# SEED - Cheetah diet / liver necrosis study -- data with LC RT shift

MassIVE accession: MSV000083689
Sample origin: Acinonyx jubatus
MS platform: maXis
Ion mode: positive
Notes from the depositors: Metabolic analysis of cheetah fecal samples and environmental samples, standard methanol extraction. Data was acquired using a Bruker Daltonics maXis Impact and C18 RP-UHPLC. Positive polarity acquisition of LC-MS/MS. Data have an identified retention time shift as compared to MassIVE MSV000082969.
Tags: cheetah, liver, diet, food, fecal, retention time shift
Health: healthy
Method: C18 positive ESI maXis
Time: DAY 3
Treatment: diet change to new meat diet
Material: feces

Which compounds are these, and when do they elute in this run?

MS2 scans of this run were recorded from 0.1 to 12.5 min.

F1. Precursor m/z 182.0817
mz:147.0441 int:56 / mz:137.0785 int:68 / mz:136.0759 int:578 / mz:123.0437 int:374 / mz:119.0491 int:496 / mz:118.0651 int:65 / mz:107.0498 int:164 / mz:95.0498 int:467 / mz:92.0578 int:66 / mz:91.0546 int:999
[M+H]+ of Tyrosine (C9H11NO3); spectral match. NC(Cc1ccc(O)cc1)C(=O)O. Belongs to Carboxylic acids and derivatives. tR 0.3 min.
Peak formulas, by exact mass: m/z 147.0441 C9H7O2+ (H2O + NH3 lost) | m/z 136.0759 C8H10NO+ tyrosine immonium | m/z 123.0437 C7H7O2+ (C2H5NO lost) | m/z 119.0491 C8H7O+ (CH5NO2 lost) | m/z 118.0651 C8H8N+ (CH2O2 + H2O lost) | m/z 107.0498 C7H7O+ hydroxybenzyl | m/z 95.0498 C6H7O+ (*c1ccc(O)cc1) | m/z 91.0546 C7H7+ benzyl/tropylium

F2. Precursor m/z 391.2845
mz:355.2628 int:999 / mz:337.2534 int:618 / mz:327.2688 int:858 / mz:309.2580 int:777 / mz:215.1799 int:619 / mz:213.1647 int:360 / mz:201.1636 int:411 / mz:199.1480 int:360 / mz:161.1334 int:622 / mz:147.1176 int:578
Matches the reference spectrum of 12-Ketolithocholic acid. Formula C24H38O4, ion [M+H]+, structure CC(CCC(=O)O)C1CCC2C3CCC4CC(O)CCC4(C)C3CC(=O)C12C. tR 5.8 min.
Peak formulas, by exact mass: m/z 355.2628 C24H35O2+ (2 H2O lost) | m/z 337.2534 C24H33O+ (3 H2O lost) | m/z 327.2688 C23H35O+ (CH2O2 + H2O lost) | m/z 309.2580 C23H33+ (CH6O4 lost) | m/z 215.1799 C16H23+ | m/z 213.1647 C16H21+ | m/z 201.1636 C15H21+ | m/z 199.1480 C15H19+ | m/z 161.1334 C12H17+ | m/z 147.1176 C11H15+

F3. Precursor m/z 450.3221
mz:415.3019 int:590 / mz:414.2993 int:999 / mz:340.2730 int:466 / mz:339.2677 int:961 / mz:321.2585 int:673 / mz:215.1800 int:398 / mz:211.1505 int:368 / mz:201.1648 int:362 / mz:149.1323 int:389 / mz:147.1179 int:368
[M+H]+ of glycodeoxycholic acid (C26H43NO5); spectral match. CC(CCC(=O)NCC(=O)O)C1CCC2C3CCC4CC(O)CCC4(C)C3CC(O)C12C. tR 5.8 min.
Peak formulas, by exact mass: m/z 339.2677 C24H35O+ | m/z 321.2585 C24H33+ | m/z 215.1800 C16H23+ | m/z 201.1648 C15H21+ | m/z 149.1323 C11H17+ | m/z 147.1179 C11H15+

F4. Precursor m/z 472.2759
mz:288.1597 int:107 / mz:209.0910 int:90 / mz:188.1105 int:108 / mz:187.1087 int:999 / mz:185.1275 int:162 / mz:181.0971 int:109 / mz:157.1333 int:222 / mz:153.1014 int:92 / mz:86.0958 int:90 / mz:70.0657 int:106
Likely formula C21H37N5O7 ([M+H]+, ion C21H38N5O7+). Likely class: Polypeptides. (p = 0.95). tR 3.1 min.
Structure candidates for C21H37N5O7 [M+H]+, most likely first: 0.08 CC(C)CC(N)C(=O)NC(C)C(=O)NC(C(=O)N1CCCC1C(=O)NC(C)C(=O)O)C(C)O (in silico) | 0.03 CCC(C)C(N)C(=O)NC(C)C(=O)NC(C(=O)N1CCCC1C(=O)NC(C)C(=O)O)C(C)O (in silico) | 0.89 other
Peak formulas, by exact mass: m/z 187.1087 C8H15N2O3+ | m/z 181.0971 C9H13N2O2+ | m/z 157.1333 C8H17N2O+ | m/z 86.0958 C5H12N+ | m/z 70.0657 C4H8N+

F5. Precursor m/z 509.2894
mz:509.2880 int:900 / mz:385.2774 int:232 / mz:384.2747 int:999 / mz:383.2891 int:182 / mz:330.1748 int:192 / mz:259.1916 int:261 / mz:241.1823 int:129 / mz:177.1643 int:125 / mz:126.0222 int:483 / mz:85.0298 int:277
Likely formula C23H44N2O8S ([M+H]+, ion C23H45N2O8S+). Likely class: Fatty Acyls. (p = 0.95). tR 4.5 min.
Structure candidates for C23H44N2O8S [M+H]+, most likely first: 0.22 C[N+](C)(C)CC(CC(=O)[O-])OC(=O)CCCCCCCCCCCCC(=O)NCCS(=O)(=O)O (in silico) | 0.78 other
Peak formulas, by exact mass: m/z 509.2880 C23H45N2O8S+ (precursor) | m/z 384.2747 C21H38NO5+ | m/z 330.1748 C16H28NO4S+ | m/z 259.1916 C14H27O4+ | m/z 241.1823 C17H23N+• | m/z 177.1643 C13H21+ | m/z 126.0222 C2H8NO3S+

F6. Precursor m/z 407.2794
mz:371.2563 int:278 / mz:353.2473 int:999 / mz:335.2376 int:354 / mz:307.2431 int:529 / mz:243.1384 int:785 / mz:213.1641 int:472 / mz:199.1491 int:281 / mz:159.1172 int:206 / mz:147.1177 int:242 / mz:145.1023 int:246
3-alpha-7-beta-12-keto, C24H38O5, [M+H]+, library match (level 2). SMILES C12C(O)CC3CC(O)CCC3(C)C1CC(=O)C1(C)C(C(C)CCC(=O)O)CCC21. tR 5.3 min.
Peak formulas, by exact mass: m/z 353.2473 C24H33O2+ (3 H2O lost) | m/z 335.2376 C24H31O+ (H8O4 lost) | m/z 307.2431 C23H31+ | m/z 213.1641 C16H21+ | m/z 199.1491 C15H19+ | m/z 159.1172 C12H15+ | m/z 147.1177 C11H15+ | m/z 145.1023 C11H13+

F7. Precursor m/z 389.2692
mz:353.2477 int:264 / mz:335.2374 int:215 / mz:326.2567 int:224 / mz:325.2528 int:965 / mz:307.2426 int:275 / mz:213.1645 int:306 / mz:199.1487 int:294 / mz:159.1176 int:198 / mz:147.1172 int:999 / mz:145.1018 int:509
Composition C24H37O4+; not identified further. (p = 1.00). tR 6.1 min.
Peak formulas, by exact mass: m/z 353.2477 C24H33O2+ (2 H2O lost) | m/z 335.2374 C24H31O+ (3 H2O lost) | m/z 325.2528 C23H33O+ (CH2O2 + H2O lost) | m/z 307.2426 C23H31+ (CH6O4 lost) | m/z 213.1645 C16H21+ | m/z 199.1487 C15H19+ | m/z 159.1176 C12H15+ | m/z 147.1172 C11H15+ | m/z 145.1018 C11H13+

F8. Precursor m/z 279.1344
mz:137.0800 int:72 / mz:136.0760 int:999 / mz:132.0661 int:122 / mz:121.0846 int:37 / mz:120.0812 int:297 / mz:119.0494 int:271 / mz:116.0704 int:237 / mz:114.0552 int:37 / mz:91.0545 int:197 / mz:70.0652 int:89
[M+H]+ of C14H18N2O4. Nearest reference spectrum tyrosyl-proline, N1(C(=O)C(N)Cc2ccc(O)cc2)CCCC1C(=O)O; the fit is partial, so an isomer is as likely. tR 2.9 min.
Peak formulas, by exact mass: m/z 136.0760 C8H10NO+ | m/z 120.0812 C8H10N+ | m/z 119.0494 C8H7O+ | m/z 116.0704 C5H10NO2+ | m/z 114.0552 C5H8NO2+ | m/z 91.0545 C7H7+ | m/z 70.0652 C4H8N+

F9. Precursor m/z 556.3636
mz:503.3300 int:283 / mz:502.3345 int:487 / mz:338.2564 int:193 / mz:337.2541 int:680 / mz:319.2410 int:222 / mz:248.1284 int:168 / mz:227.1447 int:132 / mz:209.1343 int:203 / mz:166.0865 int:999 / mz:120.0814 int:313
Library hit: Phe-CA; C33H49NO6; [M+H]+; CC(CCC(=O)NC(Cc1ccccc1)C(=O)O)C1CCC2C3C(O)CC4CC(O)CCC4(C)C3CC(O)C12C. tR 5.9 min.
Peak formulas, by exact mass: m/z 502.3345 C33H44NO3+ (3 H2O lost) | m/z 337.2541 C24H33O+ | m/z 248.1284 C14H18NO3+ (*C(C)CCC(=O)NC(Cc1ccccc1)C(=O)O) | m/z 166.0865 C9H12NO2+ (*NC(Cc1ccccc1)C(=O)O) | m/z 120.0814 C8H10N+ phenylalanine immonium

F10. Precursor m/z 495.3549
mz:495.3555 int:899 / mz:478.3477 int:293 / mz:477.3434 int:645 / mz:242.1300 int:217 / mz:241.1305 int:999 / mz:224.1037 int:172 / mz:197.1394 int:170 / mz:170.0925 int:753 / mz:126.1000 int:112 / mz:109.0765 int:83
Likely formula C26H46N4O5 ([M+H]+, ion C26H47N4O5+). (p = 0.97). tR 5.1 min.
Structure candidates for C26H46N4O5 [M+H]+, most likely first: 0.06 CCCCCCCCCCCCCC(O)CC(=O)NCCC(=O)NC(Cc1cncn1C)C(=O)O (in silico) | 0.04 Cn1cncc1CC(NC(=O)CCNC(=O)CCCCCCCCCCCCCCCO)C(=O)O (in silico) | 0.90 other
Peak formulas, by exact mass: m/z 495.3555 C26H47N4O5+ (precursor) | m/z 477.3434 C26H45N4O4+ (H2O lost) | m/z 242.1300 C14H16N3O+ | m/z 241.1305 C10H17N4O3+ | m/z 224.1037 C10H14N3O3+ | m/z 197.1394 C9H17N4O+ | m/z 170.0925 C7H12N3O2+ | m/z 109.0765 C6H9N2+

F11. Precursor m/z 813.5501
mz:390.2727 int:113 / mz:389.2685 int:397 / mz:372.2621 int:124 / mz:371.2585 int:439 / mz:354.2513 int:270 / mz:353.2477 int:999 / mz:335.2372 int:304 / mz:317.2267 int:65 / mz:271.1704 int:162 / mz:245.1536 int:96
Composition C48H77O10+; not identified further. (p = 1.00). tR 5.3 min.
Peak formulas, by exact mass: m/z 389.2685 C24H37O4+ | m/z 371.2585 C24H35O3+ | m/z 353.2477 C24H33O2+ | m/z 335.2372 C24H31O+ | m/z 317.2267 C24H29+ | m/z 271.1704 C18H23O2+ | m/z 245.1536 C16H21O2+

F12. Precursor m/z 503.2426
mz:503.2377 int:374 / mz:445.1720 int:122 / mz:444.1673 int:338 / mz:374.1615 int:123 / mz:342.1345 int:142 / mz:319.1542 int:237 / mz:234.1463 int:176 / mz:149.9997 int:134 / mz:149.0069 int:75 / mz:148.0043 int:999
Likely formula C21H40N2O8S ([M+Na]+, ion C21H40N2NaO8S+). Likely class: Fatty Acyls. (p = 0.95). tR 4.0 min.
Structure candidates for C21H40N2O8S [M+Na]+, most likely first: 0.22 C[N+](C)(C)CC(CC(=O)[O-])OC(=O)CCCCCCCCCCC(=O)NCCS(=O)(=O)O (in silico) | 0.78 other
Peak formulas, by exact mass: m/z 503.2377 C21H40N2NaO8S+ (precursor) | m/z 444.1673 C18H31NNaO8S+ (C3H9N lost) | m/z 374.1615 C15H29NNaO6S+ | m/z 342.1345 C14H25NNaO5S+ | m/z 319.1542 C18H23O5+ | m/z 234.1463 C12H21NNaO2+ | m/z 149.9997 C5H5NNaOS+ | m/z 148.0043 C2H7NNaO3S+

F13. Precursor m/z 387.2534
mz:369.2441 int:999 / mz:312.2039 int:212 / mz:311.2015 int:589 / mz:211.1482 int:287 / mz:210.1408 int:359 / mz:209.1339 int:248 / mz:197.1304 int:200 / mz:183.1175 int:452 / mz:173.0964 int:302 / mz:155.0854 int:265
Composition C24H35O4+; not identified further. Likely class: Steroids and steroid derivatives. (p = 1.00). tR 5.7 min.
Structure candidates, most likely first: 0.30 12alpha-hydroxy-3-oxochola-4,6-dien-24-oate, CC(CCC(=O)O)C1CCC2C3C=CC4=CC(=O)CCC4(C)C3CC(O)C12C as [M+H]+ | 0.05 7alpha,12alpha-dihydroxy-3-oxochol-4-en-24-oate, CC(CCC(=O)O)C1CCC2C3C(O)CC4=CC(=O)CCC4(C)C3CC(O)C12C as [M+H-H2O]+ | 0.65 other
Peak formulas, by exact mass: m/z 369.2441 C24H33O3+ (H2O lost) | m/z 311.2015 C21H27O2+ (C3H8O2 lost) | m/z 211.1482 C16H19+ | m/z 210.1408 C16H18+• | m/z 209.1339 C16H17+ | m/z 183.1175 C14H15+ | m/z 173.0964 C12H13O+ | m/z 155.0854 C12H11+

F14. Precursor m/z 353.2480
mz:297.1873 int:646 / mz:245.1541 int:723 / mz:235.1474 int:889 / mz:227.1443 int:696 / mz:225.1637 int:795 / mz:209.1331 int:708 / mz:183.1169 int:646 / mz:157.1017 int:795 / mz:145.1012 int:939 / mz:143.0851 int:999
Composition C24H33O2+; not identified further. Likely class: Steroids and steroid derivatives. Possibly formed in the source. (p = 1.00). tR 5.3 min.
Peak formulas, by exact mass: m/z 245.1541 C16H21O2+ | m/z 227.1443 C16H19O+ | m/z 225.1637 C17H21+ | m/z 209.1331 C16H17+ | m/z 183.1169 C14H15+ | m/z 157.1017 C12H13+ | m/z 145.1012 C11H13+ | m/z 143.0851 C11H11+

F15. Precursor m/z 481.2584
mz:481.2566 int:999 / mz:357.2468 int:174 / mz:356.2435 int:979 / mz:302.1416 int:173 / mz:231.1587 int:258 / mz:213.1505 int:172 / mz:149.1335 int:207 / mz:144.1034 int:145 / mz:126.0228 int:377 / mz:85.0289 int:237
Likely formula C21H40N2O8S ([M+H]+, ion C21H41N2O8S+). (p = 0.96). tR 4.0 min.
Structure candidates for C21H40N2O8S [M+H]+, most likely first: 0.22 C[N+](C)(C)CC(CC(=O)[O-])OC(=O)CCCCCCCCCCC(=O)NCCS(=O)(=O)O (in silico) | 0.78 other
Peak formulas, by exact mass: m/z 481.2566 C21H41N2O8S+ (precursor) | m/z 356.2435 C19H34NO5+ | m/z 302.1416 C14H24NO4S+ | m/z 231.1587 C12H23O4+ | m/z 149.1335 C11H17+ | m/z 126.0228 C2H8NO3S+ | m/z 85.0289 C4H5O2+

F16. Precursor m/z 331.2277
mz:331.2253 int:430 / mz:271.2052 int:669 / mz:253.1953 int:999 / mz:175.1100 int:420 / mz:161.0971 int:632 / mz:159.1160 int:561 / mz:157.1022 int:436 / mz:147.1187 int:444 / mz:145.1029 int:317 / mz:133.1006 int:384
Composition C21H31O3+; not identified further. (p = 1.00). tR 4.2 min.
Structure candidates for C21H30O3 [M+H]+, most likely first: 0.10 CC(=O)OC1CCC2(C)C(CCC3C4=CCC(=O)C4(C)CCC32)C1 | 0.07 CC(=O)OC1CCC2(C)C(CCC3C4=CC(=O)CC4(C)CCC32)C1 | 0.05 CC(=O)OC1CCC2(C)C(CCC3C4CCC(=O)C(C)=C4CC32)C1 | 0.04 CC(=O)OC1CCC2(C)C3=CC(=O)C4(C)CCCC4C3CCC2C1 | 0.74 other
Peak formulas, by exact mass: m/z 331.2253 C21H31O3+ (precursor) | m/z 271.2052 C19H27O+ (C2H4O2 lost) | m/z 253.1953 C19H25+ (C2H6O3 lost) | m/z 161.0971 C11H13O+ | m/z 157.1022 C12H13+ | m/z 133.1006 C10H13+

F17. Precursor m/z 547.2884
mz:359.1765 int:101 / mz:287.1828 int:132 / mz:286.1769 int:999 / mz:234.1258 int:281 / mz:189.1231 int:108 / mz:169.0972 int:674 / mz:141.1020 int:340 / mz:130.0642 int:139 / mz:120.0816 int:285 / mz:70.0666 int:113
Likely formula C26H38N6O7 ([M+H]+, ion C26H39N6O7+). (p = 0.99). tR 3.7 min.
Structure candidates for C26H38N6O7 [M+H]+, most likely first: 0.23 CC(NC(=O)C1CCCN1C(=O)C(Cc1ccccc1)NC(=O)C(N)CC(N)=O)C(=O)NC(C(=O)O)C(C)C (in silico) | 0.77 other
Peak formulas, by exact mass: m/z 359.1765 C23H23N2O2+ | m/z 286.1769 C13H24N3O4+ | m/z 234.1258 C14H18O3+• | m/z 189.1231 C8H17N2O3+ | m/z 169.0972 C8H13N2O2+ | m/z 141.1020 C7H13N2O+ | m/z 120.0816 C8H10N+

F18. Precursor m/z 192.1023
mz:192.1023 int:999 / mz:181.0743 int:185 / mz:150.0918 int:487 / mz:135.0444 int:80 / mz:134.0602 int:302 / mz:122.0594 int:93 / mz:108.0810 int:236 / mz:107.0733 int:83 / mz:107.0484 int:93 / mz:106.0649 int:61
Composition C11H14NO2+; not identified further. Likely class: Pyridines and derivatives. (p = 1.00). tR 3.5 min.
Peak formulas, by exact mass: m/z 192.1023 C11H14NO2+ (precursor) | m/z 150.0918 C9H12NO+ (C2H2O lost) | m/z 135.0444 C8H7O2+ (C3H7N lost) | m/z 134.0602 C8H8NO+ (C3H6O lost) | m/z 122.0594 C7H8NO+ (C4H6O lost) | m/z 108.0810 C7H10N+ (C4H4O2 lost) | m/z 107.0733 C7H9N+• | m/z 106.0649 C7H8N+ (C4H6O2 lost)

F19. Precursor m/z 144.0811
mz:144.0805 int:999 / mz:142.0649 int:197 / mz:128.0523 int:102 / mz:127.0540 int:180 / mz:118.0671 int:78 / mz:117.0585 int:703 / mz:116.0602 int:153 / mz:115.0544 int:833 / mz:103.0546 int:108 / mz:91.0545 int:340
Composition C10H10N+; not identified further. (p = 1.00). tR 3.0 min.
Peak formulas, by exact mass: m/z 144.0805 C10H10N+ (precursor) | m/z 127.0540 C10H7+ (NH3 lost) | m/z 117.0585 C8H7N+• | m/z 115.0544 C9H7+ (CH3N lost) | m/z 103.0546 C8H7+ (C2H3N lost) | m/z 91.0545 C7H7+ (C3H3N lost)

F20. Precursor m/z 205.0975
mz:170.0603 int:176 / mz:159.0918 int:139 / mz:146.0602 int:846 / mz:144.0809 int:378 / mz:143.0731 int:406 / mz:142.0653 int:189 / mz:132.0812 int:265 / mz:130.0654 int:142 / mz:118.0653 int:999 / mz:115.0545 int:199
[M+H]+ of Tryptophan (C11H12N2O2); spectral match. C(c1c[nH]c2ccccc12)C(N)C(=O)O Regioisomers cannot be ruled out by MS2. tR 2.9 min.
Peak formulas, by exact mass: m/z 170.0603 C11H8NO+ (H2O + NH3 lost) | m/z 159.0918 C10H11N2+ tryptophan immonium | m/z 146.0602 C9H8NO+ (C2H5NO lost) | m/z 144.0809 C10H10N+ (CH3NO2 lost) | m/z 143.0731 C10H9N+• | m/z 142.0653 C10H8N+ (CH5NO2 lost) | m/z 132.0812 C9H10N+ (*Cc1c[nH]c2ccccc12) | m/z 130.0654 C9H8N+ indolylmethyl (quinolinium) | m/z 118.0653 C8H8N+ (*c1c[nH]c2ccccc12) | m/z 115.0545 C9H7+ (C2H6N2O2 lost)

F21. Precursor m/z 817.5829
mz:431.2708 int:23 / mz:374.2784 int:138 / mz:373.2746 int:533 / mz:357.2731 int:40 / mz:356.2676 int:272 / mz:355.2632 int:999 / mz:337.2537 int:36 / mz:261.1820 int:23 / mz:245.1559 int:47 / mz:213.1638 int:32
Composition C48H81O10+; not identified further. Likely class: Steroids and steroid derivatives. (p = 1.00). tR 5.6 min.
Structure candidates for C24H40O5 [2M+H]+, most likely first: 0.30 cholic acid, CC(CCC(=O)O)C1CCC2C3C(O)CC4CC(O)CCC4(C)C3CC(O)C12C | 0.70 other
Peak formulas, by exact mass: m/z 373.2746 C24H37O3+ | m/z 355.2632 C24H35O2+

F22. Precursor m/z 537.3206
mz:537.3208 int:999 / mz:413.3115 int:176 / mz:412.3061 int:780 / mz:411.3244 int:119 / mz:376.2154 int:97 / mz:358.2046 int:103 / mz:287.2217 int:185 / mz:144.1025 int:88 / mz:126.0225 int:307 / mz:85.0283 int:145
Likely formula C25H48N2O8S ([M+H]+, ion C25H49N2O8S+). (p = 0.94). tR 5.0 min.
Structure candidates for C25H48N2O8S [M+H]+, most likely first: 0.22 C[N+](C)(C)CC(CC(=O)[O-])OC(=O)CCCCCCCCCCCCCCC(=O)NCCS(=O)(=O)O (in silico) | 0.78 other
Peak formulas, by exact mass: m/z 537.3208 C25H49N2O8S+ (precursor) | m/z 412.3061 C23H42NO5+ | m/z 411.3244 C23H43N2O4+ | m/z 376.2154 C18H34NO5S+ | m/z 358.2046 C18H32NO4S+ | m/z 287.2217 C16H31O4+ | m/z 144.1025 C7H14NO2+ | m/z 126.0225 C2H8NO3S+ | m/z 85.0283 C4H5O2+

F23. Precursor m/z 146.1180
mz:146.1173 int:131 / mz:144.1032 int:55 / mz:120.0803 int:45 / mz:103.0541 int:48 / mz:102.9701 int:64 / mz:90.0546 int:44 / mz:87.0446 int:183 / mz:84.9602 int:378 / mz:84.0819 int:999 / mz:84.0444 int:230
Composition C7H16NO2+; not identified further. (p = 0.93). tR 0.3 min.
Peak formulas, by exact mass: m/z 146.1173 C7H16NO2+ (precursor) | m/z 90.0546 C3H8NO2+ (C4H8 lost) | m/z 87.0446 C4H7O2+ (C3H9N lost) | m/z 84.0819 C5H10N+ (C2H6O2 lost) | m/z 84.0444 C4H6NO+ (C3H10O lost)

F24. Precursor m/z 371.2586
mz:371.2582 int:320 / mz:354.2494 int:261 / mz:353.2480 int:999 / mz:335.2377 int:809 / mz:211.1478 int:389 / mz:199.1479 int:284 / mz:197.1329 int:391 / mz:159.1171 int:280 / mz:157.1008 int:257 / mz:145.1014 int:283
Composition C24H35O3+; not identified further. Possibly formed in the source. (p = 1.00). tR 5.3 min.
Peak formulas, by exact mass: m/z 371.2582 C24H35O3+ (precursor) | m/z 353.2480 C24H33O2+ (H2O lost) | m/z 335.2377 C24H31O+ (2 H2O lost) | m/z 211.1478 C16H19+ | m/z 199.1479 C15H19+ | m/z 197.1329 C15H17+ | m/z 159.1171 C12H15+ | m/z 157.1008 C12H13+ | m/z 145.1014 C11H13+

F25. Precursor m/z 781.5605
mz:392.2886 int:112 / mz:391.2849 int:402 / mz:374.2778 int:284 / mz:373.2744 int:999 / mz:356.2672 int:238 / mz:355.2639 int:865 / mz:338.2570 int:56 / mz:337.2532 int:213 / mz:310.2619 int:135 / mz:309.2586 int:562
Composition C48H77O8+; not identified further. (p = 1.00). tR 6.0 min.
Peak formulas, by exact mass: m/z 391.2849 C24H39O4+ | m/z 373.2744 C24H37O3+ | m/z 355.2639 C24H35O2+ | m/z 337.2532 C24H33O+ | m/z 309.2586 C23H33+

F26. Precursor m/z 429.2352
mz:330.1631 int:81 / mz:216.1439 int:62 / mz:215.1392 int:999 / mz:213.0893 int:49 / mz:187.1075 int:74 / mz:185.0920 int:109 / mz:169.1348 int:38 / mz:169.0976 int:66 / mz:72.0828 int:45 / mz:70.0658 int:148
Likely formula C19H32N4O7 ([M+H]+, ion C19H33N4O7+). (p = 0.99). tR 3.2 min.
Structure candidates for C19H32N4O7 [M+H]+, most likely first: 0.16 CC(C)C(N)C(=O)NC(CC(=O)O)C(=O)N1CCCC1C(=O)NC(C(=O)O)C(C)C (in silico) | 0.84 other
Peak formulas, by exact mass: m/z 215.1392 C10H19N2O3+ | m/z 187.1075 C8H15N2O3+ | m/z 185.0920 C8H13N2O3+ | m/z 169.0976 C8H13N2O2+ | m/z 70.0658 C4H8N+

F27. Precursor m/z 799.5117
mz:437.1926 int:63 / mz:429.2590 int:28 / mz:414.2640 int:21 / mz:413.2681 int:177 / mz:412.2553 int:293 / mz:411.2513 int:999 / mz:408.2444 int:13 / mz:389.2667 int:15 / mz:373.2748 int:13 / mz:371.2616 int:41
Composition C48H72NaO8+; not identified further. Likely class: Steroids and steroid derivatives. (p = 1.00). tR 6.1 min.
Peak formulas, by exact mass: m/z 411.2513 C24H36NaO4+

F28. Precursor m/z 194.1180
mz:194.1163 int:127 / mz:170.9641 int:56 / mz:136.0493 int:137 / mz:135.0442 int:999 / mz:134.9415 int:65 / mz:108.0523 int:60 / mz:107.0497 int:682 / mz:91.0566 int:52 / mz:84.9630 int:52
Composition C11H16NO2+; not identified further. (p = 1.00). tR 2.7 min.
Structure candidates, most likely first: 0.14 (4-carboxyphenyl)methyl-trimethylazanium, C[N+](C)(C)Cc1ccc(C(=O)O)cc1 as [M]+ | 0.03 2-phenyl-2-(trimethylazaniumyl)acetate, C[N+](C)(C)C(C(=O)[O-])c1ccccc1 as [M+H]+ | 0.03 C[N+](C)(C)CC(=O)c1ccc(O)cc1 as [M]+ (in silico) | 0.80 other
Peak formulas, by exact mass: m/z 194.1163 C11H16NO2+ (precursor) | m/z 135.0442 C8H7O2+ (C3H9N lost) | m/z 107.0497 C7H7O+ (C4H9NO lost)

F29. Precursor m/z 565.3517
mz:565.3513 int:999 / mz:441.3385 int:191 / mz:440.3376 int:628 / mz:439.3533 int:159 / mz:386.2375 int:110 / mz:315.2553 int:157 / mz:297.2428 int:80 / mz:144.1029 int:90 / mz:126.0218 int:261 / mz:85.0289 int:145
Likely formula C27H52N2O8S ([M+H]+, ion C27H53N2O8S+). Likely class: Fatty Acyls. (p = 0.96). tR 5.4 min.
Structure candidates for C27H52N2O8S [M+H]+, most likely first: 0.22 C[N+](C)(C)CC(CC(=O)[O-])OC(=O)CCCCCCCCCCCCCCCCC(=O)NCCS(=O)(=O)O (in silico) | 0.78 other
Peak formulas, by exact mass: m/z 565.3513 C27H53N2O8S+ (precursor) | m/z 440.3376 C25H46NO5+ | m/z 439.3533 C25H47N2O4+ | m/z 386.2375 C20H36NO4S+ | m/z 297.2428 C18H33O3+ | m/z 144.1029 C7H14NO2+ | m/z 126.0218 C2H8NO3S+ | m/z 85.0289 C4H5O2+

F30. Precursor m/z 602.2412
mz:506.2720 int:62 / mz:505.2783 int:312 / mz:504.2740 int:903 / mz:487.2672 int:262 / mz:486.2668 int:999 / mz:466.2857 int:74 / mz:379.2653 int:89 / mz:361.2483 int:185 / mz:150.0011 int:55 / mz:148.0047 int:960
[M+Na]+ of C26H45NO9S2; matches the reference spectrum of CC(CCC(=O)NCCS(=O)(=O)O)C1CCC2C3CCC4CC(OS(=O)(=O)O)CCC4(C)C3CC(O)C12C. Alternative with the same formula: CC(CCC(=O)NCCS(=O)(=O)O)C1CCC2C3C(O)CC4CC(OS(=O)(=O)O)CCC4(C)C3CCC12C. tR 4.8 min.
Peak formulas, by exact mass: m/z 506.2720 C25H41NNaO8+ (CH4OS2 lost) | m/z 486.2668 C22H41NNaO9+ | m/z 466.2857 C22H44NO7S+ | m/z 379.2653 C21H40NaO2S+ | m/z 148.0047 C2H7NNaO3S+

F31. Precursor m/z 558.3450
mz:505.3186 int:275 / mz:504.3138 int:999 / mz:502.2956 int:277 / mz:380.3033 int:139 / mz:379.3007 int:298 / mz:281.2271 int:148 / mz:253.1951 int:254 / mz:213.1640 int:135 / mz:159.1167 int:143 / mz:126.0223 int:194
Level 3: related to the [M+H]+ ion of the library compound, CC(CCC(O)C(C)C(=O)NCCS(=O)(=O)O)C1CCC2C3C(O)CC4CC(O)CCC4(C)C3CC(O)C12C, with -O (-15.9949 Da). That gives C29H51NO7S ([M+H]+). Probably one oxygen fewer (a deoxy form); the site is not known. The formula is firmer than the structure. tR 5.5 min.
Peak formulas, by exact mass: m/z 504.3138 C29H46NO4S+ (3 H2O lost) | m/z 502.2956 C26H46O7S+• | m/z 379.3007 C27H39O+ | m/z 281.2271 C21H29+ | m/z 253.1951 C19H25+ | m/z 213.1640 C16H21+ | m/z 159.1167 C12H15+ | m/z 126.0223 C2H8NO3S+

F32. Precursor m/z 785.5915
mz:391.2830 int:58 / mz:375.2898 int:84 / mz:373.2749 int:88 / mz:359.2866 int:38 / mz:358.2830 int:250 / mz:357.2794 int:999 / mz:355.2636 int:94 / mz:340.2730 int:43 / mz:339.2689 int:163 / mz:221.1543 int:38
Composition C48H81O8+; not identified further. Likely class: Steroids and steroid derivatives. (p = 1.00). tR 6.0 min.
Structure candidates for C24H40O4 [2M+H]+, most likely first: 0.30 Deoxycholic acid, CC(CCC(=O)O)C1CCC2C3CCC4CC(O)CCC4(C)C3CC(O)C12C | 0.13 ChenoDeoxyCholic acid, CC(CCC(=O)O)C1CCC2C3C(O)CC4CC(O)CCC4(C)C3CCC12C | 0.05 Hyodeoxycholic acid, CC(CCC(=O)O)C1CCC2C3CC(O)C4CC(O)CCC4(C)C3CCC12C | 0.04 CC(CCC(=O)O)C1CCC2C3CCC4CC(O)CCC4(C)C3C(O)CC12C | 0.03 1beta,3alpha-Dihydroxy-5beta-cholan-24-oic Acid, CC(CCC(=O)O)C1CCC2C3CCC4CC(O)CC(O)C4(C)C3CCC12C | 0.45 other
Peak formulas, by exact mass: m/z 375.2898 C24H39O3+ | m/z 373.2749 C24H37O3+ | m/z 357.2794 C24H37O2+ | m/z 355.2636 C24H35O2+ | m/z 339.2689 C24H35O+
